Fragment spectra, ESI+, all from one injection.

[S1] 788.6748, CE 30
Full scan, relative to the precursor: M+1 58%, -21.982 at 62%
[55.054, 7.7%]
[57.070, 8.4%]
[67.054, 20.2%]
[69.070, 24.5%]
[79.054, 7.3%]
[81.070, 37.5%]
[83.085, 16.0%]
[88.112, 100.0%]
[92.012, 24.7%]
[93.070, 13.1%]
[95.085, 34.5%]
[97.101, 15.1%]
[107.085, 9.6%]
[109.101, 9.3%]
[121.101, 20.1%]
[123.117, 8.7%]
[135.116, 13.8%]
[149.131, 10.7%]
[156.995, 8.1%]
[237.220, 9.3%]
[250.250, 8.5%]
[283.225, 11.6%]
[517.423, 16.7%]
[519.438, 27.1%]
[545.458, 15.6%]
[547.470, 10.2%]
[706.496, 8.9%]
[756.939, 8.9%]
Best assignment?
The ion is C49H90NO6+. Class: Glycerolipids. tR 23.1 min.
Peak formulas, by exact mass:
m/z 55.054 C4H7+
m/z 57.070 C4H9+
m/z 67.054 C5H7+
m/z 69.070 C5H9+
m/z 79.054 C6H7+
m/z 81.070 C6H9+
m/z 83.085 C6H11+
m/z 93.070 C7H9+
m/z 95.085 C7H11+
m/z 97.101 C7H13+
m/z 107.085 C8H11+
m/z 109.101 C8H13+
m/z 121.101 C9H13+
m/z 123.117 C9H15+
m/z 135.116 C10H15+
m/z 237.220 C16H29O+
m/z 283.225 C17H31O3+
m/z 517.423 C33H57O4+
m/z 519.438 C33H59O4+
m/z 547.470 C35H63O4+

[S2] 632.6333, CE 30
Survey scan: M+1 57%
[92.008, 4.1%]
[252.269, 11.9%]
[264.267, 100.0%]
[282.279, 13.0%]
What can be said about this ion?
Level 3: Cer 18:1;O2/24:0 | C42H83NO3 | [M+H-H2O]+. tR 23.0 min.
Peak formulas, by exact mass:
m/z 252.269 C17H34N+
m/z 264.267 C18H34N+
m/z 282.279 C18H36NO+

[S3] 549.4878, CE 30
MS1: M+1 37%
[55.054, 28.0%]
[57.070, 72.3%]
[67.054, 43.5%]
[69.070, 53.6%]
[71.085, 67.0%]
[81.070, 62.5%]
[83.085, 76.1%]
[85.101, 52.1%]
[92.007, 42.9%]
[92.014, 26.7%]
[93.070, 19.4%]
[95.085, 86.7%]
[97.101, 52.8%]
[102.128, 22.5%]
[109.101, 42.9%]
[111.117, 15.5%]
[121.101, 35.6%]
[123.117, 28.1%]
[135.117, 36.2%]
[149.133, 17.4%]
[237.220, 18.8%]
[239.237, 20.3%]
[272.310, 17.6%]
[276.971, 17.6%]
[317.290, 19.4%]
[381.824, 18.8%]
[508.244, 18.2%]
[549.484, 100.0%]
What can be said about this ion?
Likely formula C35H66O5 ([M+H-H2O]+, ion C35H65O4+). Class: Glycerolipids. tR 22.7 min.
Peak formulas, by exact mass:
m/z 55.054 C4H7+
m/z 57.070 C4H9+
m/z 67.054 C5H7+
m/z 69.070 C5H9+
m/z 71.085 C5H11+
m/z 81.070 C6H9+
m/z 83.085 C6H11+
m/z 85.101 C6H13+
m/z 93.070 C7H9+
m/z 95.085 C7H11+
m/z 97.101 C7H13+
m/z 109.101 C8H13+
m/z 111.117 C8H15+
m/z 121.101 C9H13+
m/z 123.117 C9H15+
m/z 135.117 C10H15+
m/z 149.133 C11H17+
m/z 237.220 C16H29O+
m/z 239.237 C16H31O+
m/z 549.484 precursor

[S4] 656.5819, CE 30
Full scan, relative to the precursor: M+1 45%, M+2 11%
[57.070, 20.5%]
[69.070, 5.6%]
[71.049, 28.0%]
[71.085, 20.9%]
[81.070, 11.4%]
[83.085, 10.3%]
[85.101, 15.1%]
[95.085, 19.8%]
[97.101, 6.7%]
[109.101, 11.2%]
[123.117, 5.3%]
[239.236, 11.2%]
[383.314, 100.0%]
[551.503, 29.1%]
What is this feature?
Likely formula C39H74O6 ([M+NH4]+, ion C39H78NO6+). Class: Glycerolipids. tR 22.6 min.
Peak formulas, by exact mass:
m/z 57.070 C4H9+
m/z 69.070 C5H9+
m/z 71.049 C4H7O+
m/z 71.085 C5H11+
m/z 81.070 C6H9+
m/z 83.085 C6H11+
m/z 85.101 C6H13+
m/z 95.085 C7H11+
m/z 97.101 C7H13+
m/z 109.101 C8H13+
m/z 123.117 C9H15+
m/z 239.236 C16H31O+
m/z 383.314 C23H43O4+
m/z 551.503 C35H67O4+

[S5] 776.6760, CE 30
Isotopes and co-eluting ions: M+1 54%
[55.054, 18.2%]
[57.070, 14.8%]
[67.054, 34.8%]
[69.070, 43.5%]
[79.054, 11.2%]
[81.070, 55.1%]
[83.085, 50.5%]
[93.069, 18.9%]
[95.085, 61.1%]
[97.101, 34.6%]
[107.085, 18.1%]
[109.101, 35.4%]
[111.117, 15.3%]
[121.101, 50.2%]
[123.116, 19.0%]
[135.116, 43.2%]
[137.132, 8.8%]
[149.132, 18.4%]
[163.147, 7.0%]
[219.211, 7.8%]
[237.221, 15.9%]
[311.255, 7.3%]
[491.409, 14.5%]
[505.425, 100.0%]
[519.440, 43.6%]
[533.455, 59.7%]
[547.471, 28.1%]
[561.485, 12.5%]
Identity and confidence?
[M+NH4]+ of TG 45:3, C48H86O6 (rule-based lipid annotation). tR 23.3 min.
Peak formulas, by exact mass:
m/z 55.054 C4H7+
m/z 57.070 C4H9+
m/z 67.054 C5H7+
m/z 69.070 C5H9+
m/z 79.054 C6H7+
m/z 81.070 C6H9+
m/z 83.085 C6H11+
m/z 93.069 C7H9+
m/z 95.085 C7H11+
m/z 97.101 C7H13+
m/z 107.085 C8H11+
m/z 109.101 C8H13+
m/z 111.117 C8H15+
m/z 121.101 C9H13+
m/z 123.116 C9H15+
m/z 135.116 C10H15+
m/z 137.132 C10H17+
m/z 149.132 C11H17+
m/z 163.147 C12H19+
m/z 219.211 C16H27+
m/z 237.221 C16H29O+
m/z 491.409 C31H55O4+
m/z 505.425 C32H57O4+
m/z 519.440 C33H59O4+
m/z 533.455 C34H61O4+
m/z 547.471 C35H63O4+
m/z 561.485 C36H65O4+

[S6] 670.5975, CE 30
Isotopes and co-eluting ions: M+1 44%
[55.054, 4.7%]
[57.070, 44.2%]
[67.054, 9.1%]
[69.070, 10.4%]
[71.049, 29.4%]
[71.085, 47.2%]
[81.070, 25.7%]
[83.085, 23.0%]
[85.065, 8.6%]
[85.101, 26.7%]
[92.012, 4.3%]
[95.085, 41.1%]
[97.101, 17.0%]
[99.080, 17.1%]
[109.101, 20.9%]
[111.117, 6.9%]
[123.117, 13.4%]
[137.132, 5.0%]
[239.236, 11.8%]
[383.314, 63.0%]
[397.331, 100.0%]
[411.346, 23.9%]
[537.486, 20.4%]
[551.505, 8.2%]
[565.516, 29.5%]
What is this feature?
Level 3: TG 37:0 | C40H76O6 | [M+NH4]+. tR 22.8 min.
Peak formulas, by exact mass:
m/z 55.054 C4H7+
m/z 57.070 C4H9+
m/z 67.054 C5H7+
m/z 69.070 C5H9+
m/z 71.049 C4H7O+
m/z 71.085 C5H11+
m/z 81.070 C6H9+
m/z 83.085 C6H11+
m/z 85.065 C5H9O+
m/z 85.101 C6H13+
m/z 95.085 C7H11+
m/z 97.101 C7H13+
m/z 99.080 C6H11O+
m/z 109.101 C8H13+
m/z 111.117 C8H15+
m/z 123.117 C9H15+
m/z 137.132 C10H17+
m/z 239.236 C16H31O+
m/z 383.314 C23H43O4+
m/z 397.331 C24H45O4+
m/z 411.346 C25H47O4+
m/z 537.486 C34H65O4+
m/z 565.516 C36H69O4+

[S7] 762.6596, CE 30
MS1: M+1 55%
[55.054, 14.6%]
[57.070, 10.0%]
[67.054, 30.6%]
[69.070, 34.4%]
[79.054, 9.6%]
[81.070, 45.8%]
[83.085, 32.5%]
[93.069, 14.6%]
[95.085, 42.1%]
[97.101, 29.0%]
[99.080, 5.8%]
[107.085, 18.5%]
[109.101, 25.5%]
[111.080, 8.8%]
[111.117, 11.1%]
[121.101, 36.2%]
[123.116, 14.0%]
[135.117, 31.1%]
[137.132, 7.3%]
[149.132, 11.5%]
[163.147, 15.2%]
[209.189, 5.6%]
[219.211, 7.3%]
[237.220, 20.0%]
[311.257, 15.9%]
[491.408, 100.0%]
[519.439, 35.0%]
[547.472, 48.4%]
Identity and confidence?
triacylglycerol; TG 44:3; C47H84O6; [M+NH4]+. tR 23.0 min.
Peak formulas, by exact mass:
m/z 55.054 C4H7+
m/z 57.070 C4H9+
m/z 67.054 C5H7+
m/z 69.070 C5H9+
m/z 79.054 C6H7+
m/z 81.070 C6H9+
m/z 83.085 C6H11+
m/z 93.069 C7H9+
m/z 95.085 C7H11+
m/z 97.101 C7H13+
m/z 99.080 C6H11O+
m/z 107.085 C8H11+
m/z 109.101 C8H13+
m/z 111.080 C7H11O+
m/z 111.117 C8H15+
m/z 121.101 C9H13+
m/z 123.116 C9H15+
m/z 135.117 C10H15+
m/z 137.132 C10H17+
m/z 149.132 C11H17+
m/z 163.147 C12H19+
m/z 209.189 C14H25O+
m/z 219.211 C16H27+
m/z 237.220 C16H29O+
m/z 311.257 C19H35O3+
m/z 491.408 C31H55O4+
m/z 519.439 C33H59O4+
m/z 547.472 C35H63O4+

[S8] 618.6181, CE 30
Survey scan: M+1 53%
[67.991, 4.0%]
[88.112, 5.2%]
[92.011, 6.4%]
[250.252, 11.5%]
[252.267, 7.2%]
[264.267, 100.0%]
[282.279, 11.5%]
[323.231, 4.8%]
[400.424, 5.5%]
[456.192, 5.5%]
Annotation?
Level 3: Cer 18:1;O2/23:0 | C41H81NO3 | [M+H-H2O]+. tR 22.8 min.
Peak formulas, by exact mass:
m/z 88.112 C5H14N+
m/z 250.252 C17H32N+
m/z 252.267 C17H34N+
m/z 264.267 C18H34N+
m/z 282.279 C18H36NO+

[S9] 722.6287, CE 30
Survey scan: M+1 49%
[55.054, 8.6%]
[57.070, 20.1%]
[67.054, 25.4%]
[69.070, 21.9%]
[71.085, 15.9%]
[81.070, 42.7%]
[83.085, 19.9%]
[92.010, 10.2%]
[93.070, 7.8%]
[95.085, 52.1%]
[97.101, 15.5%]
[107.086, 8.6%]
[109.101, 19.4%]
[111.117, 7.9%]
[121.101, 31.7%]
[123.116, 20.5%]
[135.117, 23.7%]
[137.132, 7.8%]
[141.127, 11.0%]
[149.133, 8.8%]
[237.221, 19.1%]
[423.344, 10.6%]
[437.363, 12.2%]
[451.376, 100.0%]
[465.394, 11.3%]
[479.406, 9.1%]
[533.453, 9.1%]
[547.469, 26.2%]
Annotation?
Lipid: TG 41:2 (C44H80O6, [M+NH4]+). Only the total of carbons and double bonds is known. tR 22.6 min.
Peak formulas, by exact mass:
m/z 55.054 C4H7+
m/z 57.070 C4H9+
m/z 67.054 C5H7+
m/z 69.070 C5H9+
m/z 71.085 C5H11+
m/z 81.070 C6H9+
m/z 83.085 C6H11+
m/z 93.070 C7H9+
m/z 95.085 C7H11+
m/z 97.101 C7H13+
m/z 107.086 C8H11+
m/z 109.101 C8H13+
m/z 111.117 C8H15+
m/z 121.101 C9H13+
m/z 123.116 C9H15+
m/z 135.117 C10H15+
m/z 137.132 C10H17+
m/z 141.127 C9H17O+
m/z 149.133 C11H17+
m/z 237.221 C16H29O+
m/z 437.363 C27H49O4+
m/z 451.376 C28H51O4+
m/z 465.394 C29H53O4+
m/z 547.469 C35H63O4+

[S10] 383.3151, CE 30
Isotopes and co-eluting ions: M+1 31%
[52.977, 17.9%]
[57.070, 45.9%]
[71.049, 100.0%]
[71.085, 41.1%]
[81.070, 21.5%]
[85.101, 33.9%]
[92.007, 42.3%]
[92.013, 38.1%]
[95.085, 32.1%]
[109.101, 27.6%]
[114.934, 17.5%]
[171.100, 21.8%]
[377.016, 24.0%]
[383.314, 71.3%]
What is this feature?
The ion is C23H43O4+. Class: Glycerolipids. May be an in-source fragment. tR 22.6 min.
Peak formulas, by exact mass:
m/z 57.070 C4H9+
m/z 71.049 C4H7O+
m/z 71.085 C5H11+
m/z 81.070 C6H9+
m/z 85.101 C6H13+
m/z 95.085 C7H11+
m/z 109.101 C8H13+
m/z 383.314 precursor

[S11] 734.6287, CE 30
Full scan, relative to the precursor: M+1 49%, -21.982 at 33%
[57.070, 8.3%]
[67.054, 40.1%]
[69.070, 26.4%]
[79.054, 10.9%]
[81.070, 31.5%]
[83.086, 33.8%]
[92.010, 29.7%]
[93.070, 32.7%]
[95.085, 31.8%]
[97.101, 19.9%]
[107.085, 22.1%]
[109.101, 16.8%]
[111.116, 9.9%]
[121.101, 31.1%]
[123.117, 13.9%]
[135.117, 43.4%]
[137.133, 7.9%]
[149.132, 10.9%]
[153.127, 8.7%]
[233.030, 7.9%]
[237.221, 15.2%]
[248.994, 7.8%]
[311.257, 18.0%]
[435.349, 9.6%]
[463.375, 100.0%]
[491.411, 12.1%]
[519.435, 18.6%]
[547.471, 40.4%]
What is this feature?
triacylglycerol; TG 42:3; C45H80O6; [M+NH4]+. tR 22.5 min.
Peak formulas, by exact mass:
m/z 57.070 C4H9+
m/z 67.054 C5H7+
m/z 69.070 C5H9+
m/z 79.054 C6H7+
m/z 81.070 C6H9+
m/z 83.086 C6H11+
m/z 93.070 C7H9+
m/z 95.085 C7H11+
m/z 97.101 C7H13+
m/z 107.085 C8H11+
m/z 109.101 C8H13+
m/z 111.116 C8H15+
m/z 121.101 C9H13+
m/z 123.117 C9H15+
m/z 135.117 C10H15+
m/z 137.133 C10H17+
m/z 149.132 C11H17+
m/z 153.127 C10H17O+
m/z 237.221 C16H29O+
m/z 311.257 C19H35O3+
m/z 547.471 C35H63O4+

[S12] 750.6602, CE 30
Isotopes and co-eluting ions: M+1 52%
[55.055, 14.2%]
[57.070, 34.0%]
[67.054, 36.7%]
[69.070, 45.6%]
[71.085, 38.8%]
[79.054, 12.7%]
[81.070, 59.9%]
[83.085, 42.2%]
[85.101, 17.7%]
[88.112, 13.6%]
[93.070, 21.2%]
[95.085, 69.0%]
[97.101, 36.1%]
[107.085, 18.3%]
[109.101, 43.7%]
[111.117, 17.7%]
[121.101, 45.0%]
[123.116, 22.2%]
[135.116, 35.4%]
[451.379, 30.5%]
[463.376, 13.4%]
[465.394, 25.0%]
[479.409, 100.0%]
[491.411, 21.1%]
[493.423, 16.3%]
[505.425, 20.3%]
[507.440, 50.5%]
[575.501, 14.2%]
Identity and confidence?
The ion is C46H88NO6+. Class: Glycerolipids. tR 23.2 min.
Peak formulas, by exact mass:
m/z 55.055 C4H7+
m/z 57.070 C4H9+
m/z 67.054 C5H7+
m/z 69.070 C5H9+
m/z 71.085 C5H11+
m/z 79.054 C6H7+
m/z 81.070 C6H9+
m/z 83.085 C6H11+
m/z 85.101 C6H13+
m/z 93.070 C7H9+
m/z 95.085 C7H11+
m/z 97.101 C7H13+
m/z 107.085 C8H11+
m/z 109.101 C8H13+
m/z 111.117 C8H15+
m/z 121.101 C9H13+
m/z 123.116 C9H15+
m/z 135.116 C10H15+
m/z 463.376 C29H51O4+
m/z 465.394 C29H53O4+
m/z 479.409 C30H55O4+
m/z 493.423 C31H57O4+
m/z 505.425 C32H57O4+
m/z 507.440 C32H59O4+
m/z 575.501 C37H67O4+

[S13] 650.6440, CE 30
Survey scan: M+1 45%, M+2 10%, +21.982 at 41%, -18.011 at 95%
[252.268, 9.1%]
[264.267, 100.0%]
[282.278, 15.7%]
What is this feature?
ceramide; Cer 18:1;O2/24:0; C42H83NO3; [M+H]+. tR 23.0 min.
Peak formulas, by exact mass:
m/z 252.268 C17H34N+
m/z 264.267 C18H34N+
m/z 282.278 C18H36NO+

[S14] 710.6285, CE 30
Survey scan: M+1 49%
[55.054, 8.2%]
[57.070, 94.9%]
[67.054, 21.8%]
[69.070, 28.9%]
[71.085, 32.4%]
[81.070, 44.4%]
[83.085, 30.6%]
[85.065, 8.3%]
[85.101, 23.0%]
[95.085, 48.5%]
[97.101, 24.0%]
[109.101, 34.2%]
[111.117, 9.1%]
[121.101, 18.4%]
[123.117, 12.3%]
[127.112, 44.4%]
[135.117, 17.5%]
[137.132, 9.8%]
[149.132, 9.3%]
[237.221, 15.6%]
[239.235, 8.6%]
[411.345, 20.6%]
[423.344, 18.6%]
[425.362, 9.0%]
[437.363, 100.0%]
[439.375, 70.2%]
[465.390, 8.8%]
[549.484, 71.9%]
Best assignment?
triacylglycerol; TG 40:1; C43H80O6; [M+NH4]+. tR 23.0 min.
Peak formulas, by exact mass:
m/z 55.054 C4H7+
m/z 57.070 C4H9+
m/z 67.054 C5H7+
m/z 69.070 C5H9+
m/z 71.085 C5H11+
m/z 81.070 C6H9+
m/z 83.085 C6H11+
m/z 85.065 C5H9O+
m/z 85.101 C6H13+
m/z 95.085 C7H11+
m/z 97.101 C7H13+
m/z 109.101 C8H13+
m/z 111.117 C8H15+
m/z 121.101 C9H13+
m/z 123.117 C9H15+
m/z 127.112 C8H15O+
m/z 135.117 C10H15+
m/z 137.132 C10H17+
m/z 149.132 C11H17+
m/z 237.221 C16H29O+
m/z 411.345 C25H47O4+
m/z 425.362 C26H49O4+
m/z 437.363 C27H49O4+

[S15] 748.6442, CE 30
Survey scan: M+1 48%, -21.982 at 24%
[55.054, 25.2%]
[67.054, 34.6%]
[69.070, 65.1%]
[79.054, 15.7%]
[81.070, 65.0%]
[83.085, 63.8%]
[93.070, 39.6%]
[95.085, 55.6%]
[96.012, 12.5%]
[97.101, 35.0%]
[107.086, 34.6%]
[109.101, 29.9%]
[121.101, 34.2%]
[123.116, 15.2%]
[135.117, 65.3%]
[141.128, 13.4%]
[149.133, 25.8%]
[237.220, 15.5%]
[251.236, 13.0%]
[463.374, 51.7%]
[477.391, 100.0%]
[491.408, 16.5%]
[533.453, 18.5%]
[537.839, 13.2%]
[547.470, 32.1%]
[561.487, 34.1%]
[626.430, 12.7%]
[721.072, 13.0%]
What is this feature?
Lipid: TG 43:3 (C46H82O6, [M+NH4]+). tR 22.7 min.
Peak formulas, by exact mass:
m/z 55.054 C4H7+
m/z 67.054 C5H7+
m/z 69.070 C5H9+
m/z 79.054 C6H7+
m/z 81.070 C6H9+
m/z 83.085 C6H11+
m/z 93.070 C7H9+
m/z 95.085 C7H11+
m/z 97.101 C7H13+
m/z 107.086 C8H11+
m/z 109.101 C8H13+
m/z 121.101 C9H13+
m/z 123.116 C9H15+
m/z 135.117 C10H15+
m/z 141.128 C9H17O+
m/z 149.133 C11H17+
m/z 237.220 C16H29O+
m/z 251.236 C17H31O+
m/z 491.408 C31H55O4+
m/z 547.470 C35H63O4+
m/z 561.487 C36H65O4+

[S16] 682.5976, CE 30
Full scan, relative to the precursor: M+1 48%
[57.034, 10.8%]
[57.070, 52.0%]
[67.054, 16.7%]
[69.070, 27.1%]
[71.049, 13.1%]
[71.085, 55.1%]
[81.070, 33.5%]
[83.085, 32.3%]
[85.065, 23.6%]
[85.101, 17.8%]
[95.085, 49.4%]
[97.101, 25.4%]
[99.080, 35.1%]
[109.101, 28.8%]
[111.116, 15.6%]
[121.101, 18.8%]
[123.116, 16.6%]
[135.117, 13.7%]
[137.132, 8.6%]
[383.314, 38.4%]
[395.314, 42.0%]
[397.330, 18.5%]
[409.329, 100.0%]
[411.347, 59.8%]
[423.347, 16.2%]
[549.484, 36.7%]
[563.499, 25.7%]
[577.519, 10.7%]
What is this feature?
Lipid: TG 38:1 (C41H76O6, [M+NH4]+). tR 22.5 min.
Peak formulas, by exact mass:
m/z 57.034 C3H5O+
m/z 57.070 C4H9+
m/z 67.054 C5H7+
m/z 69.070 C5H9+
m/z 71.049 C4H7O+
m/z 71.085 C5H11+
m/z 81.070 C6H9+
m/z 83.085 C6H11+
m/z 85.065 C5H9O+
m/z 85.101 C6H13+
m/z 95.085 C7H11+
m/z 97.101 C7H13+
m/z 99.080 C6H11O+
m/z 109.101 C8H13+
m/z 111.116 C8H15+
m/z 121.101 C9H13+
m/z 123.116 C9H15+
m/z 135.117 C10H15+
m/z 137.132 C10H17+
m/z 383.314 C23H43O4+
m/z 395.314 C24H43O4+
m/z 397.330 C24H45O4+
m/z 411.347 C25H47O4+
m/z 577.519 C37H69O4+

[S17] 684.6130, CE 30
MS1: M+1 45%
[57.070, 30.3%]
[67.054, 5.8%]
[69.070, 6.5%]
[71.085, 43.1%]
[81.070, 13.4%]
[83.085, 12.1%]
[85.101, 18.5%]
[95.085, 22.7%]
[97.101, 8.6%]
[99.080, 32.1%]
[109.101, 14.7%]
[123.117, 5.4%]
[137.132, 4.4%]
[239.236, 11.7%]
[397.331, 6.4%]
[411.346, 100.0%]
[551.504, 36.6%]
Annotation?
Lipid: TG 38:0 (C41H78O6, [M+NH4]+). tR 23.1 min.
Peak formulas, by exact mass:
m/z 57.070 C4H9+
m/z 67.054 C5H7+
m/z 69.070 C5H9+
m/z 71.085 C5H11+
m/z 81.070 C6H9+
m/z 83.085 C6H11+
m/z 85.101 C6H13+
m/z 95.085 C7H11+
m/z 97.101 C7H13+
m/z 99.080 C6H11O+
m/z 109.101 C8H13+
m/z 123.117 C9H15+
m/z 137.132 C10H17+
m/z 239.236 C16H31O+
m/z 397.331 C24H45O4+
m/z 411.346 C25H47O4+
m/z 551.504 C35H67O4+

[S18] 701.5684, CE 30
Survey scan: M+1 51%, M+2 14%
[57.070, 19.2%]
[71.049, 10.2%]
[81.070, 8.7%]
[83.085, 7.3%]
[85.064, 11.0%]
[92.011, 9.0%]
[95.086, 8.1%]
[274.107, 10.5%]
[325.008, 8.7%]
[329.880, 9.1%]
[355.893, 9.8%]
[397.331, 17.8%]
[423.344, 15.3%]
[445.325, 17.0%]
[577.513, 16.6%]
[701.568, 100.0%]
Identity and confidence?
Best ion formula, uncertain: C42H78NaO6+. tR 22.8 min.
Peak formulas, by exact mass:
m/z 57.070 C4H9+
m/z 71.049 C4H7O+
m/z 81.070 C6H9+
m/z 83.085 C6H11+
m/z 85.064 C5H9O+
m/z 95.086 C7H11+
m/z 397.331 C24H45O4+
m/z 423.344 C24H48NaO4+
m/z 701.568 precursor

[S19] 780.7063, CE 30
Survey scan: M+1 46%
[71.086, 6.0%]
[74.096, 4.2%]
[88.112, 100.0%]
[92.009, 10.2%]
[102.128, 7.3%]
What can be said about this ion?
The ion is C48H94NO6+. Class: Glycerolipids. tR 23.0 min.
Peak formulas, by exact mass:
m/z 71.086 C5H11+

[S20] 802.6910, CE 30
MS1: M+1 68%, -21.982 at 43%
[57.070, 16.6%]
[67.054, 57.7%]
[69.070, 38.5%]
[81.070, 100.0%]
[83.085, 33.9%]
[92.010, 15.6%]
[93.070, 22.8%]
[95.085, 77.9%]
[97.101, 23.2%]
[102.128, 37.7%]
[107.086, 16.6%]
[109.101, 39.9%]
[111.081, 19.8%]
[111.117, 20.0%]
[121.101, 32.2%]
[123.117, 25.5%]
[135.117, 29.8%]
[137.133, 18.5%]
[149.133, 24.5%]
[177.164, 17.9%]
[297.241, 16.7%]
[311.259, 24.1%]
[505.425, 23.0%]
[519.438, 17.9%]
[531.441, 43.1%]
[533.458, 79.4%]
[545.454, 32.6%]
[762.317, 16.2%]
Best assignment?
The ion is C50H92NO6+. Class: Glycerolipids. tR 23.3 min.
Peak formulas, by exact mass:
m/z 57.070 C4H9+
m/z 67.054 C5H7+
m/z 69.070 C5H9+
m/z 81.070 C6H9+
m/z 83.085 C6H11+
m/z 93.070 C7H9+
m/z 95.085 C7H11+
m/z 97.101 C7H13+
m/z 107.086 C8H11+
m/z 109.101 C8H13+
m/z 111.081 C7H11O+
m/z 111.117 C8H15+
m/z 121.101 C9H13+
m/z 123.117 C9H15+
m/z 135.117 C10H15+
m/z 137.133 C10H17+
m/z 149.133 C11H17+
m/z 177.164 C13H21+
m/z 297.241 C18H33O3+
m/z 505.425 C32H57O4+
m/z 519.438 C33H59O4+
m/z 545.454 C35H61O4+

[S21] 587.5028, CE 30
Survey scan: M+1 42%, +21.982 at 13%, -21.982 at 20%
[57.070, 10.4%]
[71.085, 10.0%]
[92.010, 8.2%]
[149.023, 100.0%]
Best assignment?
The ion is C38H67O4+. Class: Benzene and substituted derivatives. tR 23.2 min.
Peak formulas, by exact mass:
m/z 57.070 C4H9+
m/z 71.085 C5H11+
m/z 149.023 C8H5O3+

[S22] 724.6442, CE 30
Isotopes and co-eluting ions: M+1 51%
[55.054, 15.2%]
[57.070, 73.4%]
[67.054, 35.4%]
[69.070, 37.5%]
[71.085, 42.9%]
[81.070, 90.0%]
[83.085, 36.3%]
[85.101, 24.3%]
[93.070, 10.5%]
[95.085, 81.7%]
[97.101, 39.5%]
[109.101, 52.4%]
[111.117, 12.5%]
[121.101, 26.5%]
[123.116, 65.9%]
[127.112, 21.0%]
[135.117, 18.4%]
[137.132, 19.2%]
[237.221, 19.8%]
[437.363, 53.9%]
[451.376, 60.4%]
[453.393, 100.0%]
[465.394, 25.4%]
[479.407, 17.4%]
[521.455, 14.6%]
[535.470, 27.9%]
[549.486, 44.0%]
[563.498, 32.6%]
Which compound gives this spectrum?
triacylglycerol; TG 41:1; C44H82O6; [M+NH4]+. tR 23.2 min.
Peak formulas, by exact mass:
m/z 55.054 C4H7+
m/z 57.070 C4H9+
m/z 67.054 C5H7+
m/z 69.070 C5H9+
m/z 71.085 C5H11+
m/z 81.070 C6H9+
m/z 83.085 C6H11+
m/z 85.101 C6H13+
m/z 93.070 C7H9+
m/z 95.085 C7H11+
m/z 97.101 C7H13+
m/z 109.101 C8H13+
m/z 111.117 C8H15+
m/z 121.101 C9H13+
m/z 123.116 C9H15+
m/z 127.112 C8H15O+
m/z 135.117 C10H15+
m/z 137.132 C10H17+
m/z 237.221 C16H29O+
m/z 437.363 C27H49O4+
m/z 451.376 C28H51O4+
m/z 453.393 C28H53O4+
m/z 465.394 C29H53O4+
m/z 521.455 C33H61O4+
m/z 535.470 C34H63O4+
m/z 549.486 C35H65O4+

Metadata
Source: Mus musculus
Mass spectrometer: Thermo Q Exactive Orbitrap
Time: 96 h
Genotype: wild type
Strain: 3T3-L1
Dose: 100 uM
Material: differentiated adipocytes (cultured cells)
Treatment: branched-chain fatty acid mix (iso-FA 16:0, iso-FA 17:0, anteiso-FA 17:0)
Dataset: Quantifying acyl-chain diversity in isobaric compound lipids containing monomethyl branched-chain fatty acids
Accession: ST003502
